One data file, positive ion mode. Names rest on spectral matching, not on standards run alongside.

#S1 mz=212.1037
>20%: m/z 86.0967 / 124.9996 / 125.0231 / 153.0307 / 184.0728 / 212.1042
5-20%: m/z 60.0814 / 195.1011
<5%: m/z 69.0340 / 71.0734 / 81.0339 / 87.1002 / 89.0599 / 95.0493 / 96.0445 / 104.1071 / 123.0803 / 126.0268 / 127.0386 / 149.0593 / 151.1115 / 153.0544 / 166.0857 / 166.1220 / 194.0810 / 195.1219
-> Ion formula C7H19NO4P+; adduct and structure open. (p = 0.94). tR 100 s.

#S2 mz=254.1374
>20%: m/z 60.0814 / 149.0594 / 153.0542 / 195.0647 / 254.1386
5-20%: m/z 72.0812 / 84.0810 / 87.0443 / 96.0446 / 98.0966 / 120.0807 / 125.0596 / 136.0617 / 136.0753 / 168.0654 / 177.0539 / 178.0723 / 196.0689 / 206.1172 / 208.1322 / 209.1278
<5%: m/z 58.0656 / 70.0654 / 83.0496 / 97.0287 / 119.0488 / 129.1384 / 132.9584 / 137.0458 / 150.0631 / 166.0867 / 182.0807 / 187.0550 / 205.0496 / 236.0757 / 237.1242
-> Ion formula C13H20NO4+; adduct and structure open. Likely class: Carboxylic acids and derivatives. (p = 0.99). tR 100 s.

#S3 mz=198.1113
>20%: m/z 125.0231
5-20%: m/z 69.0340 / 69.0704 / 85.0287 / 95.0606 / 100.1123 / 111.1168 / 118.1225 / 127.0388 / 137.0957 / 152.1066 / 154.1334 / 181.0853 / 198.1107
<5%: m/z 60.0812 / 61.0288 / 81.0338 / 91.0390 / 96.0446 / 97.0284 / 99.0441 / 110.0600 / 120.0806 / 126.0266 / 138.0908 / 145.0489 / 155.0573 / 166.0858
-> Ion formula probably C10H16NO3+. (p = 0.86). tR 102 s.

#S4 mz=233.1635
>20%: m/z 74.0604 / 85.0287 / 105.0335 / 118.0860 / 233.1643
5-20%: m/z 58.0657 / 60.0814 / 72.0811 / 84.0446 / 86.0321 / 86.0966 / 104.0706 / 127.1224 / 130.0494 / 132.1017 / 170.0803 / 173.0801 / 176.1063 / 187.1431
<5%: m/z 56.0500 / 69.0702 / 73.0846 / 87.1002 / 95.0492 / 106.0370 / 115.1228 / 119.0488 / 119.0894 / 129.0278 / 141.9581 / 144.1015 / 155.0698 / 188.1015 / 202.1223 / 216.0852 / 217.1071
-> Likely formula C14H20N2O ([M+H]+, ion C14H21N2O+). Likely class: Benzene and substituted derivatives. (p = 0.92). tR 102 s.

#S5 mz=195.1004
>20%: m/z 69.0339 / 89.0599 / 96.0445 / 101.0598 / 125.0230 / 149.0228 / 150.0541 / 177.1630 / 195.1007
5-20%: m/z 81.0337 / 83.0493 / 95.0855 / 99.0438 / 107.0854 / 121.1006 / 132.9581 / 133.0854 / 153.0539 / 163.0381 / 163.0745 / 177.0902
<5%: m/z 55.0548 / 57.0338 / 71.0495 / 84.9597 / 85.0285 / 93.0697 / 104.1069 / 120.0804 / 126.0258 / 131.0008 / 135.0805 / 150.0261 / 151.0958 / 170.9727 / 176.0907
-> Ion formula C11H15O3+; adduct and structure open. (p = 0.98). tR 102 s.

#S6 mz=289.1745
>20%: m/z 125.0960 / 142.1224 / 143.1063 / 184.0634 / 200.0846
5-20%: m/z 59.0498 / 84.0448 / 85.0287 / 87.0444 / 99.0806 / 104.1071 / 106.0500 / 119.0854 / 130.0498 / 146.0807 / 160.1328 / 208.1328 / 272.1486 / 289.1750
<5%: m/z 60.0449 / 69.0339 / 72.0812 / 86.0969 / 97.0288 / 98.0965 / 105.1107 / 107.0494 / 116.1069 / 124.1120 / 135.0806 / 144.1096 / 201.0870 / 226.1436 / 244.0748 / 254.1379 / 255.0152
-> Likely formula C13H24N2O5 ([M+H]+, ion C13H25N2O5+). Likely class: Carboxylic acids and derivatives. (p = 0.76). tR 105 s.

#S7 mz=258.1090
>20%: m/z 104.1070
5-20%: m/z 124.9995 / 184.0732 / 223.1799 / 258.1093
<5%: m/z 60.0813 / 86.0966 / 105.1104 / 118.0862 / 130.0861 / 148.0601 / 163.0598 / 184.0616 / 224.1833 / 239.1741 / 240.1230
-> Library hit: Glycero-3-phosphocholine; C8H20NO6P; [M+H]+; C[N+](C)(C)CCOP(=O)([O-])OCC(O)CO. Belongs to Lipids and lipid-like molecules > Glycerophospholipids. tR 106 s.

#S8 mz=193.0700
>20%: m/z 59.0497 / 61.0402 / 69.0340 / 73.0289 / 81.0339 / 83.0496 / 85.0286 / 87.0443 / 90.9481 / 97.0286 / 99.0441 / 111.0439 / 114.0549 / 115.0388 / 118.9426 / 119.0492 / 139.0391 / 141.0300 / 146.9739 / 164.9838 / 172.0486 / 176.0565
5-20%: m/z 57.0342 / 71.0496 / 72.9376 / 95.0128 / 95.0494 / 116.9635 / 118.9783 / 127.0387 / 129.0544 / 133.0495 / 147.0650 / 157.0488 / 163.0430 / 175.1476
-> Likely formula C7H12O6 ([M+H]+, ion C7H13O6+). (p = 0.96). tR 106 s.

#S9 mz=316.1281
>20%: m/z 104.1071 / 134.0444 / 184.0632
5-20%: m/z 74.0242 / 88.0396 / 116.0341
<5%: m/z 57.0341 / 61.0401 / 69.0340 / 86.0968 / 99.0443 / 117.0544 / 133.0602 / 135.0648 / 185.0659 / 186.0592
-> Ion C16H18N3O4+; neutral C16H17N3O4, RDBE 10; structure open. tR 107 s.

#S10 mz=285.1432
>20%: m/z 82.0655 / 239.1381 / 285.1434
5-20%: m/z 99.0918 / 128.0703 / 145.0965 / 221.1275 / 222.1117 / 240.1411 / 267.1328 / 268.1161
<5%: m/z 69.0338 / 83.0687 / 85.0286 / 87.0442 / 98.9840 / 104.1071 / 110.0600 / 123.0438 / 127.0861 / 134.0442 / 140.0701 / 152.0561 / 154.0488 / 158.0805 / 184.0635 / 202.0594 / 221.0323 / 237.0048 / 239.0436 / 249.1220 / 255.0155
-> Likely formula C13H20N2O5 ([M+H]+, ion C13H21N2O5+). Likely class: Carboxylic acids and derivatives. (p = 0.75). tR 109 s.

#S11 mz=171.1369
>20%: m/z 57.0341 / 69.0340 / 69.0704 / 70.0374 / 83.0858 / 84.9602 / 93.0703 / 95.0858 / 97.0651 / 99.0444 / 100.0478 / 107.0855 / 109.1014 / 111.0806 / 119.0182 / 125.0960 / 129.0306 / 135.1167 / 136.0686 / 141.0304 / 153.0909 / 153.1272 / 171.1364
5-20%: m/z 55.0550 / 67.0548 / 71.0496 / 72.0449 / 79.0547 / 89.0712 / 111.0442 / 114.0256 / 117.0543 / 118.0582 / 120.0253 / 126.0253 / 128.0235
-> Likely formula C10H18O2 ([M+H]+, ion C10H19O2+). (p = 0.97). tR 114 s.
Ranked candidates for C10H18O2 [M+H]+: Citronellic acid, CC(C)=CCCC(C)CC(=O)O: 9% | 1,5-dimethyl-4-hexenyl acetate, CC(=O)OC(C)CCC=C(C)C: 4% | 2-Octenyl acetate, CCCCCC=CCOC(C)=O: 4% | Allyl heptanoate, C=CCOC(=O)CCCCCC: 3% | not listed: 80%

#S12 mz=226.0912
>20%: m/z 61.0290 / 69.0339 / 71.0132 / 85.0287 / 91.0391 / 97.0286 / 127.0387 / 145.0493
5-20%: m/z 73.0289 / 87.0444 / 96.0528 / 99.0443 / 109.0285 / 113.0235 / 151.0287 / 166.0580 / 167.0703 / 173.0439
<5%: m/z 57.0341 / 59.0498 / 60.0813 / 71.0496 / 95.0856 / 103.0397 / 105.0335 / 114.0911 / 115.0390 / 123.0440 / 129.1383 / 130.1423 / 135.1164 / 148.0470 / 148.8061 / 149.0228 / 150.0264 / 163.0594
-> Likely formula C7H12O7 ([M+NH4]+, ion C7H16NO7+). (p = 0.95). tR 124 s.
Ranked candidates for C7H12O7 [M+NH4]+: O=COC1OC(C(O)CO)C(O)C1O: 7% | [3,4,5-trihydroxy-6-(hydroxymethyl)oxan-2-yl] formate, O=COC1OC(CO)C(O)C(O)C1O (in silico): 5% | (3,4,5-trihydroxy-6-methoxyoxan-2-yl) formate, COC1OC(OC=O)C(O)C(O)C1O: 4% | not listed: 84%

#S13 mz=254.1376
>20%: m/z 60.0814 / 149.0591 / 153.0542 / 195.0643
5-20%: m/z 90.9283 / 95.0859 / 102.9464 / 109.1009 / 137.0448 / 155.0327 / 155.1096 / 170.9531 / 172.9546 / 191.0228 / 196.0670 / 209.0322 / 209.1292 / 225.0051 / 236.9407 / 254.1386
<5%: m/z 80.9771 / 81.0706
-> Ion formula C13H20NO4+; adduct and structure open. Likely class: Carboxylic acids and derivatives. (p = 0.99). tR 129 s.

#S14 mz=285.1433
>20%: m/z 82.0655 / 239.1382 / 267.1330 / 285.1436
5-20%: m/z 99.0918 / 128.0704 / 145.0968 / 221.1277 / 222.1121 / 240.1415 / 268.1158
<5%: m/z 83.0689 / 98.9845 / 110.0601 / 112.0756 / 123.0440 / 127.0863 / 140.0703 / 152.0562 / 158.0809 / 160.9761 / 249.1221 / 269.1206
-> Likely formula C13H20N2O5 ([M+H]+, ion C13H21N2O5+). Likely class: Carboxylic acids and derivatives. (p = 0.76). tR 131 s.

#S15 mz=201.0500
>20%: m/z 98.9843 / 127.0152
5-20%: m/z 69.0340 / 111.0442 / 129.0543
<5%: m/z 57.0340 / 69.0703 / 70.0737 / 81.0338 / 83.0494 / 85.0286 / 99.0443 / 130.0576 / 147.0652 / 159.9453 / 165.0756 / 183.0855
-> Likely formula C5H13O6P ([M+H]+, ion C5H14O6P+). (p = 0.93). tR 147 s.
Ranked candidates for C5H13O6P [M+H]+: 1,3-dihydroxypropan-2-yl ethyl hydrogen phosphate, CCOP(=O)(O)OC(CO)CO: 28% | 2,3-dihydroxypropyl ethyl hydrogen phosphate, CCOP(=O)(O)OCC(O)CO: 21% | not listed: 51%

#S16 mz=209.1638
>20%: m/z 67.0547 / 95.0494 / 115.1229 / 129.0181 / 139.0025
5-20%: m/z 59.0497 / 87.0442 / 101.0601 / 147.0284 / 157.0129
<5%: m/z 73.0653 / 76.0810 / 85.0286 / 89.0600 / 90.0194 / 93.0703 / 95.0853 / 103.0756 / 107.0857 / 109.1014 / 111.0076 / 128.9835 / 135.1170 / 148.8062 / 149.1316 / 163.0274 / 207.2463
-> Likely formula C12H20N2O ([M+H]+, ion C12H21N2O+). (p = 0.96). tR 148 s.
Ranked candidates for C12H20N2O [M+H]+: 1-(2,6-dimethylpiperazin-1-yl)hexa-2,4-dien-1-one, CC=CC=CC(=O)N1C(C)CNCC1C: 14% | 1-[(2R,5S)-2,5-dimethylpiperazin-1-yl]hexa-2,4-dien-1-one, CC=CC=CC(=O)N1CC(C)NCC1C: 11% | 1-(3,5-dimethylpiperazin-1-yl)hexa-2,4-dien-1-one, CC=CC=CC(=O)N1CC(C)NC(C)C1: 4% | not listed: 71%

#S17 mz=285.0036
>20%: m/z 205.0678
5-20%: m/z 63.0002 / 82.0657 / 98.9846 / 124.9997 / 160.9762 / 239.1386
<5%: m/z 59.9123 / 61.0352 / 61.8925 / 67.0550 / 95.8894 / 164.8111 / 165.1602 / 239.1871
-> Unassigned. tR 163 s.

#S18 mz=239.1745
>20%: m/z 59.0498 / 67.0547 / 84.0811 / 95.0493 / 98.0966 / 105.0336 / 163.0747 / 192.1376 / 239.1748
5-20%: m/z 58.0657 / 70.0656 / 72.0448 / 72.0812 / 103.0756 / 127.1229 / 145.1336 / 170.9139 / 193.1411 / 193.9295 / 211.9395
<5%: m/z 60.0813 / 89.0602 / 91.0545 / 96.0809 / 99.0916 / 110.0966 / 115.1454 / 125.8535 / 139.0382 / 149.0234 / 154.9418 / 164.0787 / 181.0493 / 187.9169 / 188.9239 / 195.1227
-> Ion formula C13H23N2O2+; adduct and structure open. (p = 0.99). tR 164 s.

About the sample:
The study covers: Bacteria, Fungi
MS platform: Q Exactive Plus
Setting: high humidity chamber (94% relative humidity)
Material: building material coupon swab
Project: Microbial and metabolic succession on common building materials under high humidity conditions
